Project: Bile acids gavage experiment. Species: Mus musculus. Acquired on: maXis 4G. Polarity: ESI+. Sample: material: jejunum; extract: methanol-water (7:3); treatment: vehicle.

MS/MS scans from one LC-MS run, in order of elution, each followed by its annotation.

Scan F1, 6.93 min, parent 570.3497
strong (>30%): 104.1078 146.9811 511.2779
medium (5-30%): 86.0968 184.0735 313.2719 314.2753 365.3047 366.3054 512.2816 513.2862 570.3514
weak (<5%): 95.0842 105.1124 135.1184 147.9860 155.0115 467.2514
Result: The ion is C28H54NNaO7P+. Class: Glycerophospholipids.
Peak formulas, by exact mass: 86.0968 C5H12N+ | 104.1078 C5H14NO+ | 146.9811 C2H5NaO4P+ | 313.2719 C19H37O3+ | 365.3047 C23H41O3+ | 511.2779 C25H45NaO7P+ loss of C3H9N | 570.3514 precursor

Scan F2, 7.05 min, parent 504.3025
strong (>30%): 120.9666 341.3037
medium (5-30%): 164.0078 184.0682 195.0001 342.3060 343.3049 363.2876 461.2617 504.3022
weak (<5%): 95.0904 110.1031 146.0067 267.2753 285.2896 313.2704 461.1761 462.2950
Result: The ion is C23H48NNaO7P+. Class: Glycerophospholipids.
Peak formulas, by exact mass: 164.0078 C2H8NNaO4P+ | 341.3037 C21H41O3+ | 363.2876 C21H40NaO3+ | 461.2617 C21H43NaO7P+ loss of C2H5N | 504.3022 precursor

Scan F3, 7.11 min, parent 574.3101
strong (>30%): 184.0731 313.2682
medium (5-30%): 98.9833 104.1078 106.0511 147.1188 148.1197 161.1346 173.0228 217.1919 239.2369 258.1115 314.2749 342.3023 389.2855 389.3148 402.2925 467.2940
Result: The ion is C28H49NO9P+.
Ranked candidates for C28H50NO10P [M+H-H2O]+: 2-(prostaglandin E2)-glycero-3-phosphocholine, CCCCCC(O)C=CC1C(O)CC(=O)C1CC=CCCCC(=O)OC(CO)COP(=O)([O-])OCC[N+](C)(C)C 0.15 | 2-(prostaglandin H2)-glycero-3-phosphocholine, CCCCCC(O)C=CC1C2CC(OO2)C1CC=CCCCC(=O)OC(CO)COP(=O)([O-])OCC[N+](C)(C)C 0.11 | none of these 0.74
Peak formulas, by exact mass: 98.9833 H4O4P+ | 104.1078 C5H14NO+ | 184.0731 C5H15NO4P+ | 239.2369 C16H31O+ | 258.1115 C15H16NO3+ | 467.2940 C26H44O5P+

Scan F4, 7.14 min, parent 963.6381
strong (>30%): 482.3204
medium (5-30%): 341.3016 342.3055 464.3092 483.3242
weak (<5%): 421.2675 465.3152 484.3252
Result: The ion is C46H97N2O14P2+. Class: Glycerophospholipids.

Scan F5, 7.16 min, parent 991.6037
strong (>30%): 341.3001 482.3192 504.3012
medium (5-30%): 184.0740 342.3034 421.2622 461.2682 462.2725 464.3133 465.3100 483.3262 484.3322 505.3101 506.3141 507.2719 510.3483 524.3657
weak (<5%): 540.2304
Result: Unknown.

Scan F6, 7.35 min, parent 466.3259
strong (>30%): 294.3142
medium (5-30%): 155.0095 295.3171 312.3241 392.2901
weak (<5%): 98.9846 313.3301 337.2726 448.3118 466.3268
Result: The ion is C23H49NO6P+. Class: Glycerophospholipids.
Peak formulas, by exact mass: 155.0095 C3H8O5P+ | 294.3142 C20H40N+ | 312.3241 C20H42NO+ | 392.2901 C20H43NO4P+ loss of C3H6O2 | 466.3268 precursor

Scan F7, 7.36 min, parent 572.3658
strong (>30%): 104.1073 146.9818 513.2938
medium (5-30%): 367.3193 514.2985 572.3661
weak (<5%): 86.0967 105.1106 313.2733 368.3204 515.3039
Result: C28H56NNaO7P+; most likely C28H56NO7P as [M+Na]+. No structure assigned. Class: Glycerophospholipids.
Peak formulas, by exact mass: 104.1073 C5H14NO+ | 146.9818 C2H5NaO4P+ | 513.2938 C25H47NaO7P+ loss of C3H9N | 572.3661 precursor

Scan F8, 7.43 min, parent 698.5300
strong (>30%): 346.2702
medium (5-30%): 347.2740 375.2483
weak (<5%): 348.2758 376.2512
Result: No confident match or formula.
